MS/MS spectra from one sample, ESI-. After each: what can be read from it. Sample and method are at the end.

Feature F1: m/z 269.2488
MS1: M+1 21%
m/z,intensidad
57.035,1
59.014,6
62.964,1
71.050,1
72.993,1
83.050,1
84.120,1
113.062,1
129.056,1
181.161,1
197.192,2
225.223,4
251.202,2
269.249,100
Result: Ion formula C17H33O2-; adduct and structure open. Class: Fatty Acyls. Possibly formed in the source. Confidence 1.00. Observed at 0.8 min. Energy setting: 77.
Annotated peaks: m/z 269.249 precursor | m/z 225.223 C15H29O- (C2H4O lost) | m/z 197.192 C13H25O- (C4H8O lost) | m/z 181.161 C12H21O- (C5H12O lost) | m/z 83.050 C5H7O- | m/z 71.050 C4H7O- | m/z 59.014 C2H3O2- | m/z 57.035 C3H5O-

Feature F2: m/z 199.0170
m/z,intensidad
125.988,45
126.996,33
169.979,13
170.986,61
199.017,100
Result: C9H8ClO3-; most likely C9H9ClO3 as [M-H]-. No structure assigned. Confidence 0.98. Observed at 0.8 min. Energy setting: 77.
Annotated peaks: m/z 199.017 precursor | m/z 170.986 C7H4ClO3- (C2H4 lost) | m/z 169.979 C7H3ClO3-• | m/z 126.996 C6H4ClO- (C3H4O2 lost) | m/z 125.988 C6H3ClO-•

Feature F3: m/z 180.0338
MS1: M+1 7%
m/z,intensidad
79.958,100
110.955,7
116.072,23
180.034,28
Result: C5H10NO4S-; most likely C5H11NO4S as [M-H]-. No structure assigned. Confidence 0.91. Observed at 1.8 min. Energy setting: 77.
Chance of each structure for C5H11NO4S [M-H]-: 0.30 2-(propanoylamino)ethanesulfonic acid, CCC(=O)NCCS(=O)(=O)O | 0.16 Acamprosate, CC(=O)NCCCS(=O)(=O)O | 0.05 diethylamino(oxo)methanesulfonic acid, CCN(CC)C(=O)S(=O)(=O)O | 0.49 not listed
Annotated peaks: m/z 180.034 precursor | m/z 116.072 C5H10NO2- (O2S lost)

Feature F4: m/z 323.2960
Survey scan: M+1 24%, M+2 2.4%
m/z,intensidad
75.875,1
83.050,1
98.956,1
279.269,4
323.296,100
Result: C21H39O2-; most likely C21H40O2 as [M-H]-. No structure assigned. Confidence 0.99. Observed at 0.7 min. Energy setting: 77.
Annotated peaks: m/z 323.296 precursor | m/z 279.269 C19H35O- (C2H4O lost) | m/z 83.050 C5H7O-

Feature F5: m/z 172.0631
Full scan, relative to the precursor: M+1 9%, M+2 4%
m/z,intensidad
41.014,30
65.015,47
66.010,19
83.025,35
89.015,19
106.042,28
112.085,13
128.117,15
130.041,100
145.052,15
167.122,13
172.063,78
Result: Ion formula C8H6N5-; adduct and structure open. Confidence 1.00. Observed at 1.6 min. Energy setting: 77.
Annotated peaks: m/z 172.063 precursor | m/z 145.052 C7H5N4- (HCN lost) | m/z 130.041 C7H4N3- (CH2N2 lost) | m/z 106.042 C5H4N3- (C3H2N2 lost) | m/z 65.015 C3HN2-

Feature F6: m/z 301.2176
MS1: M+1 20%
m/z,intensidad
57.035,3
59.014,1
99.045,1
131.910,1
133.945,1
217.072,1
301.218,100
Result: Ion formula C20H29O2-; adduct and structure open. Confidence 0.97. Observed at 0.8 min. Energy setting: 77.
Annotated peaks: m/z 301.218 precursor | m/z 99.045 C5H7O2- | m/z 59.014 C2H3O2- | m/z 57.035 C3H5O-

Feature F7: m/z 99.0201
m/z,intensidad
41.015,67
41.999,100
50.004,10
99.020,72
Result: Ion formula C3H3N2O2-; adduct and structure open. Confidence 0.99. Observed at 1.6 min. Energy setting: 77.
Chance of each structure for C3H4N2O2 [M-H]-: 0.10 Hydantoin, O=C1CNC(=O)N1 | 0.90 not listed
Annotated peaks: m/z 99.020 precursor | m/z 41.999 CNO- (C2H3NO lost)

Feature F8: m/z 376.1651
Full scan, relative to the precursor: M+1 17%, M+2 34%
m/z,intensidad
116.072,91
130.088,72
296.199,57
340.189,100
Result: C16H27ClN3O5-; most likely C16H27N3O5 as [M+Cl]-. No structure assigned. Another ion of the same compound would help confirm this. Confidence 0.91. Observed at 2.7 min. Energy setting: 77.
Annotated peaks: m/z 340.189 C16H26N3O5- (HCl lost) | m/z 130.088 C6H12NO2- | m/z 116.072 C5H10NO2-

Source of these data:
Organism or sample type: Escherichia coli
MS platform: Thermo Orbitrap Exploris 240
Material: bacterial cell pellet
Time: 4 h
Strain: clinical isolate
Dose: 4x MIC
Title: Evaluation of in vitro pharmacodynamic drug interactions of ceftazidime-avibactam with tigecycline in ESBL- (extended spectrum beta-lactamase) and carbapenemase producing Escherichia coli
